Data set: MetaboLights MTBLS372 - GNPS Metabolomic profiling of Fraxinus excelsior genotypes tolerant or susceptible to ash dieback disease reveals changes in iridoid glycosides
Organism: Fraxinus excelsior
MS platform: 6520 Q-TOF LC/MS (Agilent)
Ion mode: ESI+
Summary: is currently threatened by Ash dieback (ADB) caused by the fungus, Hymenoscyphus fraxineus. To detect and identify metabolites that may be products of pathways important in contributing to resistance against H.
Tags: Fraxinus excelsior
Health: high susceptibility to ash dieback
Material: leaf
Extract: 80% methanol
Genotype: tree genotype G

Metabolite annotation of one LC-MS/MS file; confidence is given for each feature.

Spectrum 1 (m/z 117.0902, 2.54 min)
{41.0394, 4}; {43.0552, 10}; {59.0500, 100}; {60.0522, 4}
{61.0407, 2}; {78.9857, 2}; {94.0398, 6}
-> Composition C6H13O2+; not identified further.
Annotated peaks: m/z 41.0394 C3H5+ (C3H8O2 lost); m/z 43.0552 C3H7+ (C3H6O2 lost); m/z 59.0500 C3H7O+ (C3H6O lost)

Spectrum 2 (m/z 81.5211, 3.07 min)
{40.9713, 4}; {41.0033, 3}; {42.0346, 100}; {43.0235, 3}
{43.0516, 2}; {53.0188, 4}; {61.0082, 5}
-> Unknown.

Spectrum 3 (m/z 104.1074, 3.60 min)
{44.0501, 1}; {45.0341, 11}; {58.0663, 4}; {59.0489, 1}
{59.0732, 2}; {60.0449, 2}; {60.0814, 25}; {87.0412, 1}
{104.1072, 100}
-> Putatively Choline (C5H14NO, [M]+): C[N+](C)(C)CCO.
Annotated peaks: m/z 44.0501 C2H6N+ (C3H8O lost); m/z 45.0341 C2H5O+ (C3H9N lost); m/z 60.0814 C3H10N+ protonated trimethylamine; m/z 104.1072 C5H14NO+ precursor

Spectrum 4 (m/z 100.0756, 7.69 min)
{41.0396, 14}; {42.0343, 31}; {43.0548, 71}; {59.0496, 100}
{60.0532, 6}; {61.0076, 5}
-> Composition C5H10NO+; not identified further.
Annotated peaks: m/z 42.0343 C2H4N+ (C3H6O lost); m/z 43.0548 C3H7+ (C2H3NO lost); m/z 59.0496 C3H7O+ (C2H3N lost)

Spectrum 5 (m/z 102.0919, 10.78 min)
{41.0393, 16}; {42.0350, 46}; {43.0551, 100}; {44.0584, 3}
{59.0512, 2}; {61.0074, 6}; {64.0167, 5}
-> Composition C5H12NO+; not identified further. Another ion of the same compound would help confirm this.
Annotated peaks: m/z 41.0393 C3H5+ (C2H7NO lost); m/z 43.0551 C3H7+ (C2H5NO lost)

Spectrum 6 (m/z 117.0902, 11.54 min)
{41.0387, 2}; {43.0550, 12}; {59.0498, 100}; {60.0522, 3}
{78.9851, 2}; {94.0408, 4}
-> Composition C6H13O2+; not identified further.
Annotated peaks: m/z 43.0550 C3H7+ (C3H6O2 lost); m/z 59.0498 C3H7O+ (C3H6O lost)

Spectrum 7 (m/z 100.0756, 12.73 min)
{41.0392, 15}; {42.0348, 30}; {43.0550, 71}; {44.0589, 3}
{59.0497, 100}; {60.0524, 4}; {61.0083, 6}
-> Composition C5H10NO+; not identified further.
Annotated peaks: m/z 41.0392 C3H5+ (C2H5NO lost); m/z 42.0348 C2H4N+ (C3H6O lost); m/z 43.0550 C3H7+ (C2H3NO lost); m/z 59.0497 C3H7O+ (C2H3N lost)

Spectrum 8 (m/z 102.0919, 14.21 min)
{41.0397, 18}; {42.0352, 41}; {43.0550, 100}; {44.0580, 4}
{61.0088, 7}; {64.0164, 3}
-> Composition C5H12NO+; not identified further. Another ion of the same compound would help confirm this.
Annotated peaks: m/z 43.0550 C3H7+ (C2H5NO lost)

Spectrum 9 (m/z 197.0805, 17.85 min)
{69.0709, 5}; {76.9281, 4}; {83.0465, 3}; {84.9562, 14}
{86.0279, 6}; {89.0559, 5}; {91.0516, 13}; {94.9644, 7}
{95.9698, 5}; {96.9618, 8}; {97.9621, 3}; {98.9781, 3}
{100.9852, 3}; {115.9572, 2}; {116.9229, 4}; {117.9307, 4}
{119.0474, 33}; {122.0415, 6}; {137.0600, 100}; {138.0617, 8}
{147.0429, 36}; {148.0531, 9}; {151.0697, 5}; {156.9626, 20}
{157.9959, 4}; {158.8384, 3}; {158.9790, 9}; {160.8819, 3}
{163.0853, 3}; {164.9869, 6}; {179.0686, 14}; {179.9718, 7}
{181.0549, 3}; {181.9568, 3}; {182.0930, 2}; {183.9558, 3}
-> Ion C10H13O4+, likely [M+H]+ of C10H12O4; structure open.
Annotated peaks: m/z 137.0600 C8H9O2+ (C2H4O2 lost); m/z 147.0429 C9H7O2+ (CH6O2 lost); m/z 179.0686 C10H11O3+ (H2O lost)
Possible structures for C10H12O4 [M+H]+ (probability): 4Hydroxy3MEthoxyPhenylPropionic acid, COc1cc(CCC(=O)O)ccc1O (0.08); COc1ccc(CCC(=O)O)cc1O (0.04); 3-(5-methoxy-4-oxocyclohex-2-en-1-yl)prop-2-enoic acid, COC1CC(C=CC(=O)O)C=CC1=O (0.04); Hydroxytyrosol Acetate, CC(=O)OCCc1ccc(O)c(O)c1 (0.04); not listed (0.80)

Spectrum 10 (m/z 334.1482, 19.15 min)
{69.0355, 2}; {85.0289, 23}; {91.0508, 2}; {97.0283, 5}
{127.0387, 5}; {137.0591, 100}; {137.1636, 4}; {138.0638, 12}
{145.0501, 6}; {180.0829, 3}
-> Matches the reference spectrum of 2-Hydroxy-4-(2-hydroxyethyl)phenyl-beta-D-glucopyranoside. Formula C14H20O8, ion [M+NH4]+, structure OCCc1ccc(OC2OC(CO)C(O)C(O)C2O)c(O)c1. Stereochemistry is not determined.
Annotated peaks: m/z 85.0289 C4H5O2+; m/z 127.0387 C6H7O3+; m/z 137.0591 C8H9O2+; m/z 145.0501 C6H9O4+

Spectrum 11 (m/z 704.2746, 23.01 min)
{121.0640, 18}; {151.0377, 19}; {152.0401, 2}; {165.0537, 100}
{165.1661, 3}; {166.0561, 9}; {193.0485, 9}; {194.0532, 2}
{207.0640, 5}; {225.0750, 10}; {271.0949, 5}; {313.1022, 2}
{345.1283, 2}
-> Level 3: C31H42O17 | [M+NH4]+ | Nuezhenide or isomer | CC=C1C(OC2OC(CO)C(O)C(O)C2O)OC=C(C(=O)OC)C1CC(=O)OCC1OC(OCCc2ccc(O)cc2)C(O)C(O)C1O.
Annotated peaks: m/z 121.0640 C8H9O+; m/z 151.0377 C8H7O3+; m/z 165.0537 C9H9O3+; m/z 193.0485 C10H9O4+; m/z 207.0640 C11H11O4+; m/z 225.0750 C11H13O5+
